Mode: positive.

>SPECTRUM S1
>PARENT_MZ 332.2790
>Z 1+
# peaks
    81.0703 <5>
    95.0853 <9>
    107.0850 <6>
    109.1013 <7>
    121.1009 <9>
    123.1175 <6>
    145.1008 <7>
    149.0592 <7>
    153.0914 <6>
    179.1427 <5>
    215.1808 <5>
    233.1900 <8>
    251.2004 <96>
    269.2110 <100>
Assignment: Main product ions: 269.2110 C16H29O3+, 251.2004 C16H27O2+, 233.1900 C16H25O+, 121.1009 C9H13+, 109.1013 C8H13+, 95.0853 C7H11+. The ion is C18H38NO4+. RT = 3.9 min

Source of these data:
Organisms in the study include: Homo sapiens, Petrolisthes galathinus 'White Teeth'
Instrument: Q Exactive
Method: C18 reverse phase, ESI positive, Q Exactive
Extract: methanol-water (1:1)
Study: phase2 1000 teeth
